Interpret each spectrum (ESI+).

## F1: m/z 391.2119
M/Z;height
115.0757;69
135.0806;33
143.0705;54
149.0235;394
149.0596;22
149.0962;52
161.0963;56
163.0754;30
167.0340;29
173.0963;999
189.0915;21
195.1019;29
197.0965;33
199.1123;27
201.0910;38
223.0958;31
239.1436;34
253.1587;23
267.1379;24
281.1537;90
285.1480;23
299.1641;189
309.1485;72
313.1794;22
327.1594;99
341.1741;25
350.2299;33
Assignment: Ion C22H31O6+, likely [M+H]+ of C22H30O6; structure open. RT 8.9 min.
Fragment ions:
115.0757 C6H11O2+
143.0705 C7H11O3+
149.0235 C8H5O3+
149.0962 C10H13O+
161.0963 C11H13O+
173.0963 C12H13O+
281.1537 C19H21O2+
299.1641 C19H23O3+ (C3H8O3 lost)
309.1485 C20H21O3+ (C2H10O3 lost)
327.1594 C20H23O4+ (C2H8O2 lost)

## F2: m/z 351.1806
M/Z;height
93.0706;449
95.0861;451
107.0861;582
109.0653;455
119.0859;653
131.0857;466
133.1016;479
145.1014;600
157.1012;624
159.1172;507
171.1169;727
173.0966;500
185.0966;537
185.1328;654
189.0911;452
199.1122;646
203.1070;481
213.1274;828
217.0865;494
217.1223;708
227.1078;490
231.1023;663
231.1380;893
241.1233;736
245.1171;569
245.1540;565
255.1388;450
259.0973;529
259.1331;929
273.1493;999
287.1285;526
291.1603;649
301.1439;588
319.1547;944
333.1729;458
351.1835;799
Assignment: Not annotated. RT 9.1 min.

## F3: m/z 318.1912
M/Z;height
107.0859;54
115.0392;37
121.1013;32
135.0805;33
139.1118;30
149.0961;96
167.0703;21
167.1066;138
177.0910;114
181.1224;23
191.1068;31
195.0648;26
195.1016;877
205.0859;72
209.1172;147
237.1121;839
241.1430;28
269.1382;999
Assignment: Ion C15H28NO6+, likely [M+NH4]+ of C15H24O6; structure open. RT 9.0 min.
Fragment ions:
107.0859 C8H11+
149.0961 C10H13O+
167.1066 C10H15O2+
205.0859 C12H13O3+
209.1172 C12H17O3+
237.1121 C13H17O4+ (C2H11NO2 lost)
269.1382 C14H21O5+ (CH7NO lost)

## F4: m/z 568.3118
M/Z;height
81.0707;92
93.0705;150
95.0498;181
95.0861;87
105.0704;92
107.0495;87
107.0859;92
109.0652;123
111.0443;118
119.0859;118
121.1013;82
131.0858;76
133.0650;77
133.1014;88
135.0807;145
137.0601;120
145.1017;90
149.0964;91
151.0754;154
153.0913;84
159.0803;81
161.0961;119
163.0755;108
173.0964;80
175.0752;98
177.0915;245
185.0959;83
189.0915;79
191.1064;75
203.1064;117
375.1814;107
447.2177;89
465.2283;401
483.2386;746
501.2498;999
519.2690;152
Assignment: Ion C29H46NO10+, likely [M+NH4]+ of C29H42O10; structure open. RT 8.8 min.
Fragment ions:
81.0707 C6H9+
93.0705 C7H9+
95.0498 C6H7O+
95.0861 C7H11+
105.0704 C8H9+
107.0495 C7H7O+
107.0859 C8H11+
109.0652 C7H9O+
111.0443 C6H7O2+
119.0859 C9H11+
121.1013 C9H13+
131.0858 C10H11+
133.0650 C9H9O+
133.1014 C10H13+
135.0807 C9H11O+
137.0601 C8H9O2+
145.1017 C11H13+
149.0964 C10H13O+
151.0754 C9H11O2+
153.0913 C9H13O2+
159.0803 C11H11O+
161.0961 C11H13O+
163.0755 C10H11O2+
173.0964 C12H13O+
175.0752 C11H11O2+
177.0915 C11H13O2+
185.0959 C13H13O+
189.0915 C12H13O2+
191.1064 C12H15O2+
203.1064 C13H15O2+
375.1814 C21H27O6+
465.2283 C28H33O6+
483.2386 C28H35O7+ (CH11NO3 lost)
501.2498 C28H37O8+ (CH9NO2 lost)

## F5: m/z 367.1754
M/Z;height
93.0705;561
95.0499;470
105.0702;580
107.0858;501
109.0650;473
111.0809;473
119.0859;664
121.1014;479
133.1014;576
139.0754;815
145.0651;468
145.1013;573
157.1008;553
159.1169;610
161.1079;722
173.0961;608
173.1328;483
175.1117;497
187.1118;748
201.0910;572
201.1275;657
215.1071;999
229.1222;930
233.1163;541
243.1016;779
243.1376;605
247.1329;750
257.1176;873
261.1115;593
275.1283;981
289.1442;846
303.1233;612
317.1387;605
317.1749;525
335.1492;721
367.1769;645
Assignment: Ion C19H27O7+, likely [M+H]+ of C19H26O7; structure open. RT 8.7 min.
Fragment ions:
93.0705 C7H9+
95.0499 C6H7O+
105.0702 C8H9+
107.0858 C8H11+
109.0650 C7H9O+
111.0809 C7H11O+
119.0859 C9H11+
121.1014 C9H13+
133.1014 C10H13+
139.0754 C8H11O2+
145.0651 C10H9O+
145.1013 C11H13+
157.1008 C12H13+
159.1169 C12H15+
173.0961 C12H13O+
173.1328 C13H17+
175.1117 C12H15O+
187.1118 C13H15O+
201.0910 C13H13O2+
201.1275 C14H17O+
215.1071 C14H15O2+
229.1222 C15H17O2+
247.1329 C15H19O3+
257.1176 C16H17O3+
275.1283 C16H19O4+ (C3H8O3 lost)
289.1442 C17H21O4+ (C2H6O3 lost)
303.1233 C17H19O5+ (C2H8O2 lost)
317.1387 C18H21O5+ (CH6O2 lost)
335.1492 C18H23O6+ (CH4O lost)
367.1769 C19H27O7+ precursor

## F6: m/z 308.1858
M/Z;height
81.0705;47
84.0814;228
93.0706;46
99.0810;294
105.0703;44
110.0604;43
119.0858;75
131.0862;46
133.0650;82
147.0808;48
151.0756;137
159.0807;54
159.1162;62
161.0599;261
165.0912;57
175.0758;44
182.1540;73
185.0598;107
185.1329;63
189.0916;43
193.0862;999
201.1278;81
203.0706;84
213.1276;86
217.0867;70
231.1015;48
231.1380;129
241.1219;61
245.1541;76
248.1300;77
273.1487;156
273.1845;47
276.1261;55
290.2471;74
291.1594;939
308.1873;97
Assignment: The ion is C17H26NO4+. RT 8.9 min.
Fragment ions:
81.0705 C6H9+
93.0706 C7H9+
99.0810 C6H11O+
105.0703 C8H9+
119.0858 C9H11+
131.0862 C10H11+
133.0650 C9H9O+
147.0808 C10H11O+
151.0756 C9H11O2+
159.0807 C11H11O+
161.0599 C10H9O2+
165.0912 C10H13O2+
175.0758 C11H11O2+
182.1540 C11H20NO+
185.1329 C14H17+
189.0916 C12H13O2+
193.0862 C11H13O3+
201.1278 C14H17O+
213.1276 C15H17O+ (C2H9NO3 lost)
231.1015 C14H15O3+ (C3H11NO lost)
231.1380 C15H19O2+ (C2H7NO2 lost)
245.1541 C16H21O2+ (CH5NO2 lost)
273.1487 C17H21O3+ (H2O + NH3 lost)
291.1594 C17H23O4+ (NH3 lost)
308.1873 C17H26NO4+ precursor

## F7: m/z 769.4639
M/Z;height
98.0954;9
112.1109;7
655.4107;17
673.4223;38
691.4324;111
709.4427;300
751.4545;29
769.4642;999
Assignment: Not annotated. RT 9.0 min.

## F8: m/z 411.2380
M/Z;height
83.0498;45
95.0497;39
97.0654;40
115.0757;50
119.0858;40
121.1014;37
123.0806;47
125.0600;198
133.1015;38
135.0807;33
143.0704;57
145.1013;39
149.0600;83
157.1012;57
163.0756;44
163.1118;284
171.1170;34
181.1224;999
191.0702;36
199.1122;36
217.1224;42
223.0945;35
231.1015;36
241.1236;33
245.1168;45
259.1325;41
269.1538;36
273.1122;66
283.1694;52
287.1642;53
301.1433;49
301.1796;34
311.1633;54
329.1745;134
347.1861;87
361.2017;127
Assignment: Ion C22H35O7+, likely [M+H]+ of C22H34O7; structure open. RT 8.8 min.
Fragment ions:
83.0498 C5H7O+
115.0757 C6H11O2+
119.0858 C9H11+
123.0806 C8H11O+
125.0600 C7H9O2+
143.0704 C7H11O3+
149.0600 C9H9O2+
157.1012 C12H13+
163.0756 C10H11O2+
163.1118 C11H15O+
181.1224 C11H17O2+
217.1224 C14H17O2+
283.1694 C19H23O2+
347.1861 C20H27O5+ (C2H8O2 lost)
361.2017 C21H29O5+ (CH6O2 lost)

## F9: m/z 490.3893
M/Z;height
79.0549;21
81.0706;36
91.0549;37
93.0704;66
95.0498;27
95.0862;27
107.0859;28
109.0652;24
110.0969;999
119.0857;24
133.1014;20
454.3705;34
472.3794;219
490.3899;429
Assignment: The ion is C30H52NO4+. RT 8.9 min.
Fragment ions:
93.0704 C7H9+
110.0969 C7H12N+
472.3794 C30H50NO3+ (H2O lost)
490.3899 C30H52NO4+ precursor

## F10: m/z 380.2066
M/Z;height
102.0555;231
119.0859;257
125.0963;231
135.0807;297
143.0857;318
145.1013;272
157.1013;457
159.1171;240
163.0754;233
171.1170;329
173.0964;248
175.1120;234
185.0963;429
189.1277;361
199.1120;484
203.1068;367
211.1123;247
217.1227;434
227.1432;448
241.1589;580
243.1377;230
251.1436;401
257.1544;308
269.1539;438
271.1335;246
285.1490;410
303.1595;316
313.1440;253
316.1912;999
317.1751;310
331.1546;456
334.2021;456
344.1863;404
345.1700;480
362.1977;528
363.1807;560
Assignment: The ion is C20H30NO6+. RT 8.8 min.
Fragment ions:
102.0555 C4H8NO2+
119.0859 C9H11+
125.0963 C8H13O+
135.0807 C9H11O+
143.0857 C11H11+
145.1013 C11H13+
157.1013 C12H13+
159.1171 C12H15+
163.0754 C10H11O2+
171.1170 C13H15+
173.0964 C12H13O+
175.1120 C12H15O+
185.0963 C13H13O+
189.1277 C13H17O+
199.1120 C14H15O+
203.1068 C13H15O2+
217.1227 C14H17O2+
227.1432 C16H19O+
241.1589 C17H21O+
243.1377 C16H19O2+
251.1436 C18H19O+
257.1544 C17H21O2+
269.1539 C18H21O2+
271.1335 C17H19O3+
285.1490 C18H21O3+ (C2H9NO3 lost)
303.1595 C18H23O4+ (C2H7NO2 lost)
313.1440 C19H21O4+ (CH9NO2 lost)
316.1912 C19H26NO3+ (CH2O2 + H2O lost)
317.1751 C19H25O4+ (CH5NO2 lost)
331.1546 C19H23O5+ (CH7NO lost)
334.2021 C19H28NO4+ (CH2O2 lost)
344.1863 C20H26NO4+ (2 H2O lost)
345.1700 C20H25O5+ (H2O + NH3 lost)
362.1977 C20H28NO5+ (H2O lost)
363.1807 C20H27O6+ (NH3 lost)

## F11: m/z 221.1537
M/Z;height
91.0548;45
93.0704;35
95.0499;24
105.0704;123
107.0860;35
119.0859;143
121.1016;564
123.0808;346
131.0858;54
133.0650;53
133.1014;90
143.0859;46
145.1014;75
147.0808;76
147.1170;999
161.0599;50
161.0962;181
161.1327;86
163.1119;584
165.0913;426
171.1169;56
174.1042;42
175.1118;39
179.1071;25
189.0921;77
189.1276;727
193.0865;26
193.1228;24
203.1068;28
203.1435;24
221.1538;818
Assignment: The ion is C14H21O2+. RT 8.9 min.
Fragment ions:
91.0548 C7H7+
105.0704 C8H9+
119.0859 C9H11+
121.1016 C9H13+
123.0808 C8H11O+ (C6H10O lost)
131.0858 C10H11+ (C4H10O2 lost)
133.0650 C9H9O+ (C5H12O lost)
133.1014 C10H13+ (C4H8O2 lost)
143.0859 C11H11+ (C3H10O2 lost)
145.1014 C11H13+ (C3H8O2 lost)
147.0808 C10H11O+ (C4H10O lost)
147.1170 C11H15+ (C3H6O2 lost)
161.0962 C11H13O+ (C3H8O lost)
161.1327 C12H17+ (C2H4O2 lost)
163.1119 C11H15O+ (C3H6O lost)
165.0913 C10H13O2+ (C4H8 lost)
171.1169 C13H15+ (CH6O2 lost)
189.1276 C13H17O+ (CH4O lost)
221.1538 C14H21O2+ precursor

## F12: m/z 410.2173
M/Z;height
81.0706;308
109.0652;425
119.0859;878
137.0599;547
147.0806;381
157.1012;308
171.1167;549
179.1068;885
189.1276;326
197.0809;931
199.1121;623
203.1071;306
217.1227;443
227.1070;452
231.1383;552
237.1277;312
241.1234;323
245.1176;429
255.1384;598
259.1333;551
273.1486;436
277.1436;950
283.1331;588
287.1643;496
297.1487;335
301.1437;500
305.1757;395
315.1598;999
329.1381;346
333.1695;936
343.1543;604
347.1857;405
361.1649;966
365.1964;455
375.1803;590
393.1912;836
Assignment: Ion C21H32NO7+, likely [M+NH4]+ of C21H28O7; structure open. RT 9.0 min.
Fragment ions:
81.0706 C6H9+
109.0652 C7H9O+
119.0859 C9H11+
137.0599 C8H9O2+
147.0806 C10H11O+
157.1012 C12H13+
171.1167 C13H15+
179.1068 C11H15O2+
189.1276 C13H17O+
197.0809 C10H13O4+
199.1121 C14H15O+
203.1071 C13H15O2+
217.1227 C14H17O2+
231.1383 C15H19O2+
245.1176 C15H17O3+
259.1333 C16H19O3+
273.1486 C17H21O3+
277.1436 C16H21O4+
283.1331 C18H19O3+
287.1643 C18H23O3+
297.1487 C19H21O3+
301.1437 C18H21O4+
305.1757 C18H25O4+
315.1598 C19H23O4+ (C2H9NO3 lost)
343.1543 C20H23O5+ (CH9NO2 lost)
347.1857 C20H27O5+ (CH5NO2 lost)
361.1649 C20H25O6+ (CH7NO lost)
365.1964 C20H29O6+ (CH3NO lost)
375.1803 C21H27O6+ (H2O + NH3 lost)
393.1912 C21H29O7+ (NH3 lost)

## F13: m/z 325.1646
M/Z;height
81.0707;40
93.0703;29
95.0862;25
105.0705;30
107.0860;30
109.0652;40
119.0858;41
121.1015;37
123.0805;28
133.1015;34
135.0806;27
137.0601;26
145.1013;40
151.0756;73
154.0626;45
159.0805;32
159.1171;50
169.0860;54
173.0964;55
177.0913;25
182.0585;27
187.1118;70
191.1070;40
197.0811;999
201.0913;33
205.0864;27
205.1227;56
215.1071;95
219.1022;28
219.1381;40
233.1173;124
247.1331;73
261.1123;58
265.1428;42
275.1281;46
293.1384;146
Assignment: The ion is C17H25O6+. RT 8.9 min.
Fragment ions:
81.0707 C6H9+
109.0652 C7H9O+
119.0858 C9H11+
145.1013 C11H13+
151.0756 C9H11O2+
159.1171 C12H15+
169.0860 C9H13O3+
173.0964 C12H13O+
187.1118 C13H15O+
191.1070 C12H15O2+
197.0811 C10H13O4+
205.1227 C13H17O2+
215.1071 C14H15O2+
219.1381 C14H19O2+
233.1173 C14H17O3+ (C3H8O3 lost)
247.1331 C15H19O3+ (C2H6O3 lost)
261.1123 C15H17O4+ (C2H8O2 lost)
275.1281 C16H19O4+ (CH6O2 lost)
293.1384 C16H21O5+ (CH4O lost)

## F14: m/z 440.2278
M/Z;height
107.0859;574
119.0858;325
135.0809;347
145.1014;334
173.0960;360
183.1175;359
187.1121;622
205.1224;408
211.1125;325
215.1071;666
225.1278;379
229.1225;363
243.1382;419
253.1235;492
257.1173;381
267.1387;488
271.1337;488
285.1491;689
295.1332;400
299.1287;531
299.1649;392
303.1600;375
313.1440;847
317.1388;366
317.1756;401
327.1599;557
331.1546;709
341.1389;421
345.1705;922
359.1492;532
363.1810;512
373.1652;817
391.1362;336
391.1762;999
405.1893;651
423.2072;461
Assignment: Ion C22H34NO8+, likely [M+NH4]+ of C22H30O8; structure open. RT 8.7 min.
Fragment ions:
107.0859 C8H11+
119.0858 C9H11+
135.0809 C9H11O+
145.1014 C11H13+
173.0960 C12H13O+
183.1175 C14H15+
187.1121 C13H15O+
205.1224 C13H17O2+
211.1125 C15H15O+
215.1071 C14H15O2+
225.1278 C16H17O+
229.1225 C15H17O2+
243.1382 C16H19O2+
295.1332 C19H19O3+
299.1649 C19H23O3+
303.1600 C18H23O4+
313.1440 C19H21O4+
317.1756 C19H25O4+
327.1599 C20H23O4+
331.1546 C19H23O5+
341.1389 C20H21O5+ (C2H13NO3 lost)
345.1705 C20H25O5+ (C2H9NO3 lost)
359.1492 C20H23O6+ (C2H11NO2 lost)
363.1810 C20H27O6+ (C2H7NO2 lost)
373.1652 C21H25O6+ (CH9NO2 lost)
391.1762 C21H27O7+ (CH7NO lost)

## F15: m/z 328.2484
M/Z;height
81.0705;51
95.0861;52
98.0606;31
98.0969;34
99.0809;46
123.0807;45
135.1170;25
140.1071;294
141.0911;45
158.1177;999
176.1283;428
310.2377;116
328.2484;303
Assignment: Level 3: C18H33NO4 | [M+H]+ | CC(C)CC1NC(=O)CCCCCCCC(C)OC(=O)CC1O or isomer. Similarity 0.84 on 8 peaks. RT 8.9 min.
Fragment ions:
123.0807 C8H11O+
135.1170 C10H15+
140.1071 C8H14NO+
158.1177 C8H16NO2+
176.1283 C8H18NO3+
310.2377 C18H32NO3+ (H2O lost)
328.2484 C18H34NO4+ precursor

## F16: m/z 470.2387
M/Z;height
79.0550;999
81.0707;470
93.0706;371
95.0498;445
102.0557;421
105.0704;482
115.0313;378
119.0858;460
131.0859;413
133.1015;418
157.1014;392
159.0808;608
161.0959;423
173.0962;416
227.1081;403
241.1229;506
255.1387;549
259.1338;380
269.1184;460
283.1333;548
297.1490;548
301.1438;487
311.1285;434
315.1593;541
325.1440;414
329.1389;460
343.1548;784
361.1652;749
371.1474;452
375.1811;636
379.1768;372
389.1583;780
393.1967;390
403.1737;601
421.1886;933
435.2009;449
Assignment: The ion is C23H36NO9+. RT 9.0 min.
Fragment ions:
79.0550 C6H7+
81.0707 C6H9+
93.0706 C7H9+
95.0498 C6H7O+
105.0704 C8H9+
119.0858 C9H11+
131.0859 C10H11+
133.1015 C10H13+
157.1014 C12H13+
159.0808 C11H11O+
161.0959 C11H13O+
173.0962 C12H13O+
227.1081 C15H15O2+
241.1229 C16H17O2+
255.1387 C17H19O2+
259.1338 C16H19O3+
325.1440 C20H21O4+
343.1548 C20H23O5+
361.1652 C20H25O6+
375.1811 C21H27O6+ (C2H9NO3 lost)
379.1768 C20H27O7+ (C3H9NO2 lost)

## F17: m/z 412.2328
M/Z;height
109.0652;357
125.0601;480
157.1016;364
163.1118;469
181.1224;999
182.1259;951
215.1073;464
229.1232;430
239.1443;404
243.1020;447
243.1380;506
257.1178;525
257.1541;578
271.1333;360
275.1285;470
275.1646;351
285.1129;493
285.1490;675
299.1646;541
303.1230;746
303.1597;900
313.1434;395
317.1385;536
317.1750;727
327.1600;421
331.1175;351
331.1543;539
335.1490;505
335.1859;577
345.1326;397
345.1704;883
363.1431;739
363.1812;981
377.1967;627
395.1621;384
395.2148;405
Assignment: Ion C21H34NO7+, likely [M+NH4]+ of C21H30O7; structure open. RT 8.8 min.
Fragment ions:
109.0652 C7H9O+
125.0601 C7H9O2+
157.1016 C12H13+
163.1118 C11H15O+
181.1224 C11H17O2+
215.1073 C14H15O2+
275.1646 C17H23O3+
285.1490 C18H21O3+
299.1646 C19H23O3+
303.1597 C18H23O4+
313.1434 C19H21O4+ (C2H13NO3 lost)
317.1385 C18H21O5+ (C3H13NO2 lost)
317.1750 C19H25O4+ (C2H9NO3 lost)
327.1600 C20H23O4+ (CH11NO3 lost)
331.1543 C19H23O5+ (C2H11NO2 lost)
335.1490 C18H23O6+ (C3H11NO lost)
335.1859 C19H27O5+ (C2H7NO2 lost)
345.1704 C20H25O5+ (CH9NO2 lost)
363.1812 C20H27O6+ (CH7NO lost)
377.1967 C21H29O6+ (H2O + NH3 lost)

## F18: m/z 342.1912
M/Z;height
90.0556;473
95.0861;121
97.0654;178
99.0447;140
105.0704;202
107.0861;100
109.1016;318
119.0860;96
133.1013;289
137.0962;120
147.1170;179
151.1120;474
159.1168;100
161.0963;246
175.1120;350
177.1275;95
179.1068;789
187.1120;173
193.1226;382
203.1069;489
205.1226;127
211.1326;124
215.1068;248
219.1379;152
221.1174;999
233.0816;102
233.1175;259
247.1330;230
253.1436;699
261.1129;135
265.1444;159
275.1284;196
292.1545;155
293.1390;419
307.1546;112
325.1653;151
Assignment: The ion is C17H28NO6+. RT 8.9 min.
Fragment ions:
90.0556 C3H8NO2+
95.0861 C7H11+
97.0654 C6H9O+
99.0447 C5H7O2+
105.0704 C8H9+
107.0861 C8H11+
109.1016 C8H13+
119.0860 C9H11+
133.1013 C10H13+
137.0962 C9H13O+
147.1170 C11H15+
151.1120 C10H15O+
159.1168 C12H15+
161.0963 C11H13O+
175.1120 C12H15O+
177.1275 C12H17O+
179.1068 C11H15O2+
187.1120 C13H15O+
193.1226 C12H17O2+
205.1226 C13H17O2+
211.1326 C12H19O3+
215.1068 C14H15O2+
219.1379 C14H19O2+
221.1174 C13H17O3+
233.1175 C14H17O3+
247.1330 C15H19O3+ (C2H9NO3 lost)
253.1436 C14H21O4+ (C3H7NO2 lost)
261.1129 C15H17O4+ (C2H11NO2 lost)
265.1444 C15H21O4+ (C2H7NO2 lost)
275.1284 C16H19O4+ (CH9NO2 lost)
292.1545 C16H22NO4+ (CH6O2 lost)
293.1390 C16H21O5+ (CH7NO lost)
307.1546 C17H23O5+ (H2O + NH3 lost)
325.1653 C17H25O6+ (NH3 lost)

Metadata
Source given for the study: environmental samples
MS platform: Q Exactive
Setting: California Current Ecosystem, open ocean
Material: seawater dissolved organic matter
Extract: solid-phase extraction, PPL cartridge
Data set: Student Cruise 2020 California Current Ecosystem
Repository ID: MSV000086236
